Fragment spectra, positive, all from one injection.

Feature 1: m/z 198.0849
(153.0635 100) C5H10N2NaO2+ loss of CH3NO;(198.0850 85) precursor;(138.0526 67) C5H9NNaO2+ loss of CH4N2O;(181.0584 44) C6H10N2NaO3+ loss of NH3;(155.0790 24) C5H12N2NaO2+ loss of HNCO;(137.0685 4) C5H10N2NaO+ loss of CH3NO2
Assignment: Level 2: Citrulline | C6H13N3O3 | [M+Na]+ | C(N)(=O)NCCCC(N)C(=O)O. RT = 8.8 min

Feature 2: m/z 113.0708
(70.0652 100) C4H8N+ loss of HNCO;(113.0710 13) precursor
Assignment: The ion is C5H9N2O+. Possibly formed in the source. Estimated probability 0.98. RT = 8.8 min

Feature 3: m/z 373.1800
(198.0850 100) C6H13N3NaO3+;(153.0635 11) C5H10N2NaO2+;(138.0527 11) C5H9NNaO2+;(181.0585 11) C6H10N2NaO3+;(303.2234 5);(155.0792 5) C5H12N2NaO2+
Assignment: The ion is C12H26N6NaO6+. Likely class: Carboxylic acids and derivatives. Estimated probability 0.96. RT = 8.8 min

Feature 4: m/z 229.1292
(114.0662 100) C4H8N3O+;(116.0706 31);(70.0652 28) C4H8N+;(229.1296 14) precursor
Assignment: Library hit: N(delta)-(5-Methyl-4-oxo-2-imidazolin-2-yl)ornithine; C9H16N4O3; [M+H]+; CC1N=C(NCCCC(N)C(=O)O)NC1=O. Alternative with the same formula: Cc1[nH]c(NCCCC(N)C(=O)O)nc1O. RT = 8.8 min

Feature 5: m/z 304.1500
(268.1292 100) C12H18N3O4+ loss of 2 H2O;(220.1083 68) C11H14N3O2+ loss of CH8O4;(124.0870 51) C6H10N3+;(250.1189 43) C12H16N3O3+ loss of 3 H2O;(142.0975 36) C6H12N3O+;(226.8937 17);(184.1086 16) C8H14N3O2+;(286.1395 15) C12H20N3O5+ loss of H2O;(166.0975 14) C8H12N3O+;(107.0604 10) C6H7N2+;(304.1498 9) precursor;(208.1081 7) C10H14N3O2+ loss of C2H8O4;(81.0447 7) C4H5N2+;(232.1080 6) C12H14N3O2+ loss of H8O4;(248.1452 6);(174.1668 5);(238.1187 5) C11H16N3O3+ loss of CH6O3;(68.9253 5);(153.9484 5);(69.0794 5)
Assignment: Ion C12H22N3O6+, likely [M+H]+ of C12H21N3O6; structure open. Estimated probability 0.97. RT = 8.9 min

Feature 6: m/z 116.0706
(60.0446 100) C2H6NO+ loss of C3H4O;(70.0652 76) C4H8N+ loss of CH2O2;(116.0707 13) precursor;(72.0807 8) C4H10N+ loss of CO2;(57.0701 5) C4H9+ loss of CHNO2;(63.9119 5);(90.9610 5)
Assignment: The ion is C5H10NO2+. Likely class: Carboxylic acids and derivatives. Possibly formed in the source. Estimated probability 1.00. RT = 8.9 min

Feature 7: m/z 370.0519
(158.0438 100);(120.9661 59);(119.0104 46) C5H4NaO2+;(250.0936 24);(136.0619 15) C5H6N5+ protonated adenine;(234.9979 12);(97.0284 6) C5H5O2+;(272.0751 5)
Assignment: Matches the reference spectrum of adenosine 5'-monophosphate. Formula C10H14N5O7P, ion [M+Na]+, structure Nc1ncnc2c1ncn2C1OC(COP(=O)(O)O)C(O)C1O. Regioisomers cannot be ruled out by MS2. (Nucleosides, nucleotides, and analogues / Purine nucleotides). RT = 8.9 min

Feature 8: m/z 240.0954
(240.0955 100) precursor;(169.0584 67) C5H10N2NaO3+ loss of C3H5NO;(151.0479 33) C5H8N2NaO2+ loss of C3H7NO2;(152.0320 27) C5H7NNaO3+ loss of C3H8N2O;(180.0270 18) C6H7NNaO4+ loss of C2H8N2;(206.0426 13);(123.0529 11) C4H8N2NaO+;(223.0689 8) C8H12N2NaO4+ loss of NH3;(183.9888 7);(222.0975 7);(222.0854 5) C8H13N3NaO3+ loss of H2O;(165.9778 3);(187.0605 3);(112.0370 3) C3H7NNaO2+;(97.0284 3) C5H5O2+;(213.8675 3)
Assignment: Alanyl-l-glutamine, CC(N)C(=O)NC(CCC(N)=O)C(=O)O or a close isomer (C8H15N3O4, [M+Na]+). Likely class: Carboxylic acids and derivatives. Estimated probability 0.95. RT = 9.0 min.
Structure candidates for C8H15N3O4 [M+Na]+, most likely first: Alanyl-l-glutamine, CC(N)C(=O)NC(CCC(N)=O)C(=O)O: 95%; not listed: 5%

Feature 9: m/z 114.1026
(114.1026 100) precursor;(72.0808 58) C4H10N+ loss of CH2N2;(97.0760 32) C5H9N2+ loss of NH3;(86.0713 16) C3H8N3+ loss of C2H4;(79.0542 13);(96.0808 12);(69.0700 9);(68.0496 8) C4H6N+ loss of CH6N2;(104.0819 5);(72.0444 4);(97.0647 4);(62.9709 4);(81.0946 3);(56.9191 3);(106.0291 3)
Assignment: Ion C5H12N3+, likely [M+H]+ of C5H11N3; structure open. Estimated probability 0.94. RT = 9.0 min.
Structure candidates for C5H11N3 [M+H]+, most likely first: pyrrolidine-1-carboximidamide, N=C(N)N1CCCC1: 22%; 2-(2-methylprop-1-enyl)guanidine, CC(C)=CN=C(N)N: 4%; 4,5,6,7-tetrahydro-1H-1,3-diazepin-2-amine, NC1=NCCCCN1: 3%; not listed: 71%

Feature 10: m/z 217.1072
(217.1058 100) precursor;(173.0809 85) C8H13O4+ loss of C2H4O;(155.0704 80) C8H11O3+ loss of C2H6O2;(111.0440 53) C6H7O2+;(80.9479 20);(129.0546 16) C6H9O3+ loss of C4H8O2;(101.0598 13) C5H9O2+;(89.0599 10) C4H9O2+;(83.0491 10) C5H7O+;(199.0963 6) C10H15O4+ loss of H2O;(144.9789 6);(131.1462 5);(63.8883 5)
Assignment: Ion C10H17O5+, likely [M+H]+ of C10H16O5; structure open. Estimated probability 0.78. RT = 9.1 min.
Structure candidates, most likely first: Lactone G (AA-DEG), O=C1CCCCC(=O)OCCOCCO1 as [M+H]+: 29%; bis(2-hydroxyethyl) hexanedioate, O=C(CCCCC(=O)OCCO)OCCO as [M+H-H2O]+: 5%; not listed: 66%

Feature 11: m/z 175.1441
(130.0863 100) C6H12NO2+ loss of C2H7N;(84.0808 98) C5H10N+ loss of C3H9NO2;(175.1442 60) precursor;(130.1227 19) C7H16NO+ loss of CH3NO;(70.0652 10) C4H8N+;(116.0706 8) C5H10NO2+ loss of C3H9N;(60.0559 7);(158.1178 5) C8H16NO2+ loss of NH3
Assignment: Ion C8H19N2O2+, likely [M+H]+ of C8H18N2O2; structure open. Estimated probability 0.80. RT = 9.1 min.
Structure candidates for C8H18N2O2 [M+H]+, most likely first: N6,N6-Dimethyllysine, CN(C)CCCCC(N)C(=O)O: 38%; 2-amino-6-(ethylamino)hexanoic acid, CCNCCCCC(N)C(=O)O: 5%; not listed: 57%

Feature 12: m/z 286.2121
(286.2124 100) precursor;(70.0652 25) C4H8N+;(189.1599 21) C9H21N2O2+ loss of C5H7NO;(84.0808 18) C5H10N+;(227.1391 16) C11H19N2O3+ loss of C3H9N;(130.0863 10) C6H12NO2+;(60.0810 4) C3H10N+;(183.1491 1) C10H19N2O+
Assignment: Ion C14H28N3O3+, likely [M]+ of C14H28N3O3; structure open. Likely class: Carboxylic acids and derivatives. Estimated probability 0.91. RT = 9.1 min.
Structure candidates for C14H28N3O3 [M]+, most likely first: C[N+](C)(C)CCCCC(NC(=O)C1CCCN1)C(=O)O (in silico): 20%; not listed: 80%

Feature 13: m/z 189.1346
(116.0706 100) C5H10NO2+ loss of C2H7N3;(189.1347 95) precursor;(70.0652 74) C4H8N+;(74.0713 58);(144.1132 39) C6H14N3O+ loss of CH3NO;(130.0863 33);(84.0808 33);(172.1081 20) C7H14N3O2+ loss of NH3;(158.0925 18) C6H12N3O2+ loss of CH5N;(115.0867 16) C5H11N2O+ loss of C2H6N2O;(60.0810 15);(133.0970 11) C5H13N2O2+ loss of C2H4N2;(72.0807 9) C4H10N+;(57.0449 7) C2H5N2+;(171.0583 5)
Assignment: C7H16N4O2, seen as [M+H]+. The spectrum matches Targinine, CNC(=N)NCCCC(N)C(=O)O (MSI level 2). RT = 9.1 min

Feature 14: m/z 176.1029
(159.0765 100) C6H11N2O3+ loss of NH3;(113.0709 63) C5H9N2O+ loss of CH5NO2;(70.0652 49) C4H8N+;(115.0866 21) C5H11N2O+ loss of CH3NO2;(131.0896 19);(130.0863 17);(116.0706 11) C5H10NO2+ loss of CH4N2O;(114.0550 10) C5H8NO2+ loss of CH6N2O;(85.0841 9);(112.0757 8);(84.0808 7);(131.1261 6);(158.0812 5)
Assignment: [M+H]+ of Citrulline (C6H13N3O3); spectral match. NC(=O)NCCCC(N)C(=O)O No standard was run, so an isomer is possible. (Organic acids and derivatives > Carboxylic acids and derivatives). RT = 9.1 min

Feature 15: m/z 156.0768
(110.0713 100) C5H8N3+ loss of CH2O2;(156.0766 15) precursor;(110.0237 10) C5H4NO2+ loss of CH6N2;(58.0653 10) C3H8N+ loss of C3H2N2O2;(95.0603 6) C5H7N2+ loss of CH3NO2;(127.0866 5)
Assignment: The ion is C6H10N3O2+. Likely class: Carboxylic acids and derivatives. Estimated probability 1.00. RT = 9.1 min

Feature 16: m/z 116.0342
(74.0237 100) C2H4NO2+ loss of C2H2O;(70.0652 38);(60.0446 23) C2H6NO+ loss of C2O2
Assignment: The ion is C4H6NO3+. Estimated probability 1.00. RT = 9.1 min.
Structure candidates for C4H5NO3 [M+H]+, most likely first: 3-aminooxolane-2,5-dione, NC1CC(=O)OC1=O: 11%; 4-oxoazetidine-2-carboxylic acid, O=C1CC(C(=O)O)N1: 5%; not listed: 84%

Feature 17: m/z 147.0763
(84.0445 100) C4H6NO+ loss of CH5NO2;(123.9644 88);(130.0500 69) C5H8NO3+ loss of NH3;(64.9274 23);(101.0711 10) C4H9N2O+ loss of CH2O2;(105.9538 5)
Assignment: The ion is C5H11N2O3+. Estimated probability 1.00. RT = 9.2 min

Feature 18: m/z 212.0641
(212.0643 100) precursor;(155.0429 17) C4H8N2NaO3+ loss of C2H3NO;(98.0211 9) C2H5NNaO2+;(119.0603 8);(94.0650 7) C6H8N+;(194.0538 7) C6H9N3NaO3+ loss of H2O;(195.0919 6);(195.0379 5) C6H8N2NaO4+ loss of NH3;(154.1226 5);(183.1492 5);(137.0318 3) C4H6N2NaO2+ loss of C2H5NO2;(142.1360 3);(77.0807 2);(117.9787 2);(58.0653 2) C3H8N+
Assignment: The ion is C6H11N3NaO4+. Likely class: Carboxylic acids and derivatives. Estimated probability 0.96. RT = 9.2 min

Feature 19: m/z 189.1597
(130.0863 100) C6H12NO2+ loss of C3H9N;(84.0808 85) C5H10N+;(189.1598 49) precursor;(60.0810 41) C3H10N+
Assignment: The ion is C9H21N2O2+. Estimated probability 1.00. RT = 9.2 min

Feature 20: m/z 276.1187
(147.0765 100) C5H11N2O3+;(201.0872 35) C8H13N2O4+ loss of C2H5NO2;(130.0499 27) C5H8NO3+;(84.0445 27) C4H6NO+;(259.0921 18) C10H15N2O6+ loss of NH3;(213.0872 16) C9H13N2O4+ loss of CH5NO2;(156.0656 11) C7H10NO3+;(183.0768 9) C8H11N2O3+ loss of C2H7NO3;(155.0817 9) C7H11N2O2+;(138.0549 4) C7H8NO2+
Assignment: The ion is C10H18N3O6+. Likely class: Carboxylic acids and derivatives. Estimated probability 1.00. RT = 9.2 min

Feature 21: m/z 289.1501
(184.0969 100) C9H14NO3+;(289.1505 81) precursor;(60.0558 49);(230.1023 39) C10H16NO5+ loss of CH5N3;(186.1126 39) C9H16NO3+;(130.0976 34) C5H12N3O+;(70.0652 30) C4H8N+;(254.1133 28);(114.1026 24) C5H12N3+;(236.1030 17);(158.0928 16) C6H12N3O2+;(112.0869 13) C5H10N3+;(272.1241 11) C11H18N3O5+ loss of NH3;(168.1020 9);(212.0924 9);(116.0707 8) C5H10NO2+;(72.0808 6) C4H10N+;(245.1604 5);(159.1006 5);(87.0791 5);(113.0710 5) C5H9N2O+;(213.0562 5)
Assignment: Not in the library, but it fragments like Octopine (CC(NC(CCCN=C(N)N)C(=O)O)C(=O)O) offset by +42.0106 = +C2H2O. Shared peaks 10, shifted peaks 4. Ion C11H21N4O5+, neutral C11H20N4O5. The scaffold is a hypothesis. RT = 9.2 min

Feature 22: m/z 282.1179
(130.0500 100) C5H8NO3+;(84.0444 32) C4H6NO+;(148.0605 14) C5H10NO4+;(102.0550 7) C4H8NO2+;(99.0440 4) C5H7O2+
Assignment: Ion C10H20NO8+, likely [M+H]+ of C10H19NO8; structure open. Likely class: Carboxylic acids and derivatives. Estimated probability 0.98. RT = 9.2 min.
Structure candidates for C10H19NO8 [M+H]+, most likely first: NC(CCC(=O)OCC(O)C(O)C(O)CO)C(=O)O (in silico): 13%; NC(CCC(=O)O)C(=O)OCC(O)C(O)C(O)CO (in silico): 4%; not listed: 83%

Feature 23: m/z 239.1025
(222.0762 100) C11H12NO4+ loss of NH3;(196.0971 43) C10H14NO3+ loss of HNCO;(221.0922 43) C11H13N2O3+ loss of H2O;(239.1027 33) precursor;(193.0974 23) C10H13N2O2+ loss of CH2O2;(194.0814 23) C10H12NO3+ loss of CH3NO;(176.0708 14) C10H10NO2+ loss of CH5NO2;(204.0658 11) C11H10NO3+ loss of H2O + NH3;(215.9366 8);(178.0865 8) C10H12NO2+ loss of CH3NO2;(237.0873 7);(89.0598 7) C4H9O2+;(150.0916 7) C9H12NO+ loss of C2H3NO3;(108.0444 6) C6H6NO+;(123.0553 6) C6H7N2O+
Assignment: The ion is C11H15N2O4+. Estimated probability 0.99. RT = 9.2 min

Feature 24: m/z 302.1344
(302.1346 100) precursor;(70.0652 16) C4H8N+;(256.1292 13) C11H18N3O4+ loss of CH2O2;(116.0706 12) C5H10NO2+;(238.1187 8) C11H16N3O3+ loss of CH2O2 + H2O;(220.1081 6) C11H14N3O2+ loss of CH6O4;(284.1238 6) C12H18N3O5+ loss of H2O;(239.1027 5) C11H15N2O4+ loss of CH5NO2;(196.1081 4) C9H14N3O2+;(166.0977 3) C8H12N3O+;(98.9841 3);(208.1077 3) C10H14N3O2+ loss of C2H6O4;(242.1132 2) C10H16N3O4+ loss of C2H4O2;(164.0820 2) C8H10N3O+;(266.1135 2) C12H16N3O4+ loss of 2 H2O;(221.0919 2) C11H13N2O3+ loss of CH7NO3;(221.9610 2);(211.1079 2) C10H15N2O3+ loss of C2H5NO3;(187.0714 2) C7H11N2O4+;(285.1074 2) C12H17N2O6+ loss of NH3;(151.0866 2) C8H11N2O+;(193.0973 1) C10H13N2O2+
Assignment: Ion C12H20N3O6+, likely [M+H]+ of C12H19N3O6; structure open. Estimated probability 0.93. RT = 9.2 min

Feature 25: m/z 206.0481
(160.0429 100) C6H10NO2S+ loss of CH2O2;(56.0498 89) C3H6N+;(160.0605 69) C6H10NO4+ loss of CH2S;(114.0373 50) C5H8NS+ loss of C2H4O4;(102.0550 28) C4H8NO2+;(206.0481 25) precursor;(90.0373 18) C3H8NS+;(73.0106 14) C3H5S+;(88.0394 12) C3H6NO2+;(188.0378 8) C7H10NO3S+ loss of H2O;(116.0529 7) C5H10NS+ loss of C2H2O4;(142.0321 7) C6H8NOS+ loss of CH2O2 + H2O;(126.0550 6) C6H8NO2+ loss of CH4O2S;(132.0657 5) C5H10NO3+ loss of C2H2OS
Assignment: Ion C7H12NO4S+, likely [M+H]+ of C7H11NO4S; structure open. Likely class: Carboxylic acids and derivatives. Estimated probability 0.96. RT = 9.2 min.
Structure candidates for C7H11NO4S [M+H]+, most likely first: CC1(C(=O)O)NC(C(=O)O)CCS1 (in silico): 16%; 1,4-thiazepane-3,5-dicarboxylic acid, O=C(O)C1CCSCC(C(=O)O)N1: 16%; 2-ethyl-1,3-thiazolidine-2,4-dicarboxylic acid, CCC1(C(=O)O)NC(C(=O)O)CS1: 4%; not listed: 64%

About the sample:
Organism or sample type: Komagataella phaffii
Mass spectrometer: Q Exactive HF
Study design: Untargeted HILIC LC-MS/MS metabolomics of the yeast Komagataella phaffii, acquired in positive ion mode on a Q Exactive HF. The dataset holds a single run and supports no comparison between groups.
Method: HILIC BEH Amide, positive mode, Q Exactive HF, ddMS2
Dataset: Komagataella phaffii metabolites BEH Amide 10mM HCOONH4 17min
